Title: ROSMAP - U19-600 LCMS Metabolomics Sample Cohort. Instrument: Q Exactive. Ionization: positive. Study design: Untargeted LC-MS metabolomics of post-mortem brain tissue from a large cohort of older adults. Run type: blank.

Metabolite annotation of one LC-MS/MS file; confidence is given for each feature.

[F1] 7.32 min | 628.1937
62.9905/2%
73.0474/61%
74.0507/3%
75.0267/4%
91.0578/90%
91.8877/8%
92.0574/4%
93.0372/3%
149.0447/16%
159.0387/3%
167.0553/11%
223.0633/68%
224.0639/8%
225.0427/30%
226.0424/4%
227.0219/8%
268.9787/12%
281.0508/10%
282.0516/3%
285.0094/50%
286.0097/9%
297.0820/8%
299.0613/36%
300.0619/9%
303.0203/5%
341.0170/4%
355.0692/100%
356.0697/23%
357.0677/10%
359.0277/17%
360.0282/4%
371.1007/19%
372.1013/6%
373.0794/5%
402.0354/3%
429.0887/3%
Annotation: No confident match or formula.

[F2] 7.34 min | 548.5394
82.0656/5% [C5H8N+]
252.2681/8% [C17H34N+]
264.2682/100% [C18H34N+]
265.2716/20%
282.2787/11% [C18H36NO+]
Annotation: Level 3: Cer 18:1;O2/18:0 | C36H71NO3 | [M+H-H2O]+.

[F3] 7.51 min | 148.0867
66.0346/6% [C4H4N+ loss of C4H6N2]
67.0297/100% [C3H3N2+ loss of C5H7N]
76.8810/2%
92.9209/3%
105.9541/3%
107.0609/11% [C6H7N2+ loss of C2H3N]
108.0559/6% [C5H6N3+ loss of C3H4]
108.0686/10%
108.9044/3%
109.0763/4%
122.0716/8% [C6H8N3+ loss of C2H2]
123.9647/12%
124.9677/6%
132.0559/3%
148.0868/23% [C8H10N3+ (precursor)]
Annotation: Composition C8H10N3+; not identified further.
Structure candidates for C8H9N3 [M+H]+, most likely first: 5,7-dimethylimidazo[1,2-a]pyrimidine, Cc1cc(C)n2ccnc2n1 (0.19) | other (0.81)

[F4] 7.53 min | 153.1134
53.0622/12%
66.9158/13%
68.0502/23% [C4H6N+ loss of C3H7N3]
70.0657/29% [C4H8N+ loss of C3H5N3]
71.0610/22% [C3H7N2+ loss of C4H6N2]
72.0815/18% [C4H10N+ loss of C3H3N3]
83.0609/20% [C4H7N2+ loss of C3H6N2]
85.0766/30% [C4H9N2+ loss of C3H4N2]
89.0024/85%
91.8865/38%
95.0607/45% [C5H7N2+ loss of C2H6N2]
98.0076/63%
100.0143/38%
101.0100/15%
102.0106/15%
107.9606/15%
109.0763/29% [C6H9N2+ loss of CH4N2]
110.0714/83% [C5H8N3+ loss of C2H5N]
111.0794/44%
111.0919/51% [C6H11N2+ loss of CH2N2]
112.0869/100% [C5H10N3+ loss of C2H3N]
117.9596/22%
135.9700/13%
136.0867/41% [C7H10N3+ loss of NH3]
137.1071/14%
149.8985/15%
153.1135/84% [C7H13N4+ (precursor)]
Annotation: Composition C7H13N4+; not identified further.

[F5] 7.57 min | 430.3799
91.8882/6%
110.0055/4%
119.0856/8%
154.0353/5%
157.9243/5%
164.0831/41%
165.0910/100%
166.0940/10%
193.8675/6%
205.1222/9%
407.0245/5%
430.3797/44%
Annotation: No confident match or formula.

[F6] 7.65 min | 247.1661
58.8881/3%
68.9065/3%
76.0152/3%
91.8877/3%
99.0343/3%
107.9472/3%
124.0870/100% [C6H10N3+]
125.0904/5%
140.0468/3%
148.0869/5% [C8H10N3+ loss of C4H9N3]
161.0822/13% [C8H9N4+ loss of C4H10N2]
165.1136/5% [C8H13N4+ loss of C4H6N2]
179.0926/11%
200.7829/4%
205.1193/4% [C9H13N6+ loss of C3H6]
220.1189/10%
Annotation: Composition C12H19N6+; not identified further.

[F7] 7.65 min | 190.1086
55.0706/4%
56.0502/6% [C3H6N+]
65.9517/4%
66.0345/6% [C4H4N+]
67.0297/48% [C3H3N2+]
68.0502/11% [C4H6N+]
80.0500/21% [C5H6N+]
81.0453/7% [C4H5N2+]
95.0609/5% [C5H7N2+ loss of C4H5N3]
107.0606/23% [C6H7N2+ loss of C3H5N3]
108.0558/11% [C5H6N3+ loss of C4H6N2]
108.9044/6%
109.0761/12% [C6H9N2+ loss of C3H3N3]
110.0711/7% [C5H8N3+ loss of C4H4N2]
119.0495/25%
120.9490/5%
122.0717/6% [C6H8N3+ loss of C3H4N2]
123.0920/6% [C7H11N2+ loss of C2HN3]
123.9724/5%
124.0871/9% [C6H10N3+ loss of C3H2N2]
136.0864/6% [C7H10N3+ loss of C2H2N2]
141.0527/7%
148.0868/24% [C8H10N3+ loss of CH2N2]
149.0820/100% [C7H9N4+ loss of C2H3N]
149.9306/5%
150.1026/7% [C8H12N3+ loss of CN2]
151.0978/13% [C7H11N4+ loss of C2HN]
173.0820/7% [C9H9N4+ loss of NH3]
175.0972/7%
190.1084/23% [C9H12N5+ (precursor)]
Annotation: Composition C9H12N5+; not identified further.

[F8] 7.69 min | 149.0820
66.0346/5% [C4H4N+ loss of C3H5N3]
67.0297/100% [C3H3N2+ loss of C4H6N2]
68.0330/2%
68.0501/4%
81.0453/3%
82.0655/2%
107.0606/11% [C6H7N2+ loss of CH2N2]
108.0560/7% [C5H6N3+ loss of C2H3N]
108.0644/2%
108.0685/12% [C6H8N2+•]
109.0763/12% [C6H9N2+ loss of CN2]
110.0717/3%
110.0839/2%
111.0794/4%
122.0714/5% [C6H8N3+ loss of HCN]
123.0919/3%
124.0870/2%
149.0820/19% [C7H9N4+ (precursor)]
Annotation: Composition C7H9N4+; not identified further.

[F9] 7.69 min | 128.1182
56.0166/2%
58.0659/8% [C3H8N+ loss of C3H6N2]
59.0611/15% [C2H7N2+ loss of C4H7N]
60.0451/6%
70.0657/34% [C4H8N+ loss of C2H6N2]
72.0814/6% [C4H10N+ loss of C2H4N2]
83.0609/3%
84.0812/5% [C5H10N+ loss of CH4N2]
85.0765/8% [C4H9N2+ loss of C2H5N]
86.0605/9%
87.0922/6% [C4H11N2+ loss of C2H3N]
91.8863/6%
91.8891/6%
97.0764/4%
100.1124/3%
111.0919/100% [C6H11N2+ loss of NH3]
112.0871/4%
112.0953/8%
128.1181/16% [C6H14N3+ (precursor)]
Annotation: Composition C6H14N3+; not identified further.
Structure candidates for C6H13N3 [M+H]+, most likely first: 2-(2-methyl-4,5-dihydroimidazol-1-yl)ethanamine, CC1=NCCN1CCN (0.10) | other (0.90)

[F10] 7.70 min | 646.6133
54.9233/4%
57.0706/11% [C4H9+]
62.9922/4%
67.0548/7% [C5H7+]
68.0669/4%
82.0656/11% [C5H8N+]
140.1868/4%
147.1165/5% [C11H15+]
150.0280/5%
179.9559/6%
250.2530/8% [C17H32N+]
252.2683/10% [C17H34N+]
262.2528/100% [C18H32N+]
263.2559/15%
264.2681/98% [C18H34N+]
265.2719/19%
291.1154/5%
297.1097/5%
370.0742/5%
417.9831/7%
621.0902/6%
Annotation: C42H80NO3+; most likely C42H79NO3 as [M+H]+. No structure assigned. Class: Sphingolipids.

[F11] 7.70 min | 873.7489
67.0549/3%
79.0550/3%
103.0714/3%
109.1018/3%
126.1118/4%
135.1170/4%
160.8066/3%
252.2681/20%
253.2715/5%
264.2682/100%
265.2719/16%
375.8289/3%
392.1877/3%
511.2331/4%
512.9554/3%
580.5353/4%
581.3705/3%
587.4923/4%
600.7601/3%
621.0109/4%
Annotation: Unassigned.

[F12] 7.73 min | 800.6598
50.0328/2%
56.0502/3%
60.0451/3%
67.0549/3%
81.0704/3%
95.0860/4% [C7H11+]
96.1332/2%
102.9875/2%
132.0103/2%
135.1168/2%
186.1903/2%
236.2372/4% [C16H30N+]
252.2683/16% [C17H34N+]
253.2717/4%
264.2683/100% [C18H34N+]
265.2718/24%
282.2791/8% [C18H36NO+]
335.2634/3%
593.3184/3%
684.2579/3%
Annotation: Lipid HexCer 40:1;O3 (C46H89NO9, [M+H]+); chains and positions are not fixed.

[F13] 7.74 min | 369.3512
57.0706/10% [C4H9+]
67.0549/9% [C5H7+]
69.0705/14% [C5H9+]
71.0861/13% [C5H11+]
81.0704/43% [C6H9+]
83.0861/24% [C6H11+]
93.0703/14% [C7H9+]
95.0860/44% [C7H11+]
97.1016/15% [C7H13+]
105.0702/13% [C8H9+]
107.0858/16% [C8H11+]
109.1015/46% [C8H13+]
111.1171/13% [C8H15+]
119.0857/14% [C9H11+]
121.1013/18% [C9H13+]
123.1169/21% [C9H15+]
133.1012/16% [C10H13+]
135.1168/45% [C10H15+]
147.1167/72% [C11H15+]
148.1201/9%
149.1324/25% [C11H17+]
161.1324/60% [C12H17+]
162.1357/8%
163.1480/9% [C12H19+]
175.1480/24% [C13H19+]
189.1636/14% [C14H21+]
201.1637/9% [C15H21+]
203.1793/12% [C15H23+]
215.1793/15% [C16H23+]
217.1950/8% [C16H25+]
229.1949/8% [C17H25+]
233.2261/9% [C17H29+]
243.2104/13% [C18H27+]
259.2418/11% [C19H31+]
287.2731/10% [C21H35+ loss of C6H10]
369.3513/100% [C27H45+ (precursor)]
Annotation: Composition C27H45+; not identified further. Class: Steroids and steroid derivatives.

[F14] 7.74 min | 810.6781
53.0072/2%
56.0503/3%
57.0706/2%
64.8904/2%
82.0658/3%
83.0861/3%
86.0968/2%
93.8930/2%
95.0859/4%
107.0858/2%
176.1292/3%
178.9243/2%
184.0735/17%
218.8986/2%
220.9375/3%
252.2682/12% [C17H34N+]
264.2685/100% [C18H34N+]
265.2719/20%
277.0072/2%
278.9004/2%
286.0759/3%
310.3088/2%
325.2011/3%
339.7440/3%
547.0929/2%
676.6402/3%
Annotation: Fragments are those of a hexosylceramide. Mass fits HexCer 18:1;O2/24:1, C48H91NO8, as [M+H]+. Double-bond positions are not determined.

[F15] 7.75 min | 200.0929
50.9713/4%
79.0297/6% [C4H3N2+]
91.8884/11%
93.0451/10% [C5H5N2+]
114.9568/18%
116.9520/7%
120.0557/14% [C6H6N3+ loss of C4H4N2]
122.0715/8% [C6H8N3+ loss of C4H2N2]
128.1436/38%
160.0872/7% [C9H10N3+ loss of CN2]
161.0821/100% [C8H9N4+ loss of C2HN]
162.0785/6% [C7H8N5+ loss of C3H2]
162.0850/9%
162.0911/7%
162.1031/6%
163.0977/7%
175.0979/8%
179.0930/16%
Annotation: Composition C10H10N5+; not identified further. This ion alone may not settle the call.

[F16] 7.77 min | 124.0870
54.0346/6% [C3H4N+ loss of C3H6N2]
56.0502/3% [C3H6N+ loss of C3H4N2]
59.0611/1%
68.0501/3% [C4H6N+ loss of C2H4N2]
80.0500/1%
81.0453/41% [C4H5N2+ loss of C2H5N]
82.0531/29%
83.0567/5%
83.0609/23% [C4H7N2+ loss of C2H3N]
84.0449/2%
84.0643/1%
84.0813/1%
85.0766/1%
95.0608/2% [C5H7N2+ loss of CH3N]
97.0764/1%
107.0608/4% [C6H7N2+ loss of NH3]
109.0763/1%
124.0870/100% [C6H10N3+ (precursor)]
Annotation: Composition C6H10N3+; not identified further.

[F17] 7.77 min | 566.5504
81.0704/2%
82.0657/4% [C5H8N+]
252.2685/10% [C17H34N+]
264.2683/100% [C18H34N+]
265.2719/18%
282.2789/9% [C18H36NO+]
Annotation: [M+H]+ of Cer 18:1;O2/18:0, C36H71NO3 (rule-based lipid annotation). Double-bond positions are not determined.

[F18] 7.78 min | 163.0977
54.0346/44% [C3H4N+]
68.0501/4%
80.0375/9%
81.0453/40% [C4H5N2+ loss of C4H6N2]
82.0531/41%
83.0565/2%
83.0608/4% [C4H7N2+ loss of C4H4N2]
91.8889/3%
95.0608/11% [C5H7N2+ loss of C3H4N2]
97.0764/15% [C5H9N2+ loss of C3H2N2]
98.0716/3%
107.0606/3%
120.0557/4% [C6H6N3+ loss of C2H5N]
121.0634/8%
121.0762/7% [C7H9N2+ loss of CH2N2]
122.0714/100% [C6H8N3+ loss of C2H3N]
123.0747/5%
123.0791/32% [C6H9N3+•]
124.0827/3%
124.0870/8% [C6H10N3+ loss of C2HN]
136.0869/46% [C7H10N3+ loss of HCN]
137.0903/4%
140.0817/13%
148.0869/3%
163.0977/73% [C8H11N4+ (precursor)]
Annotation: Composition C8H11N4+; not identified further.
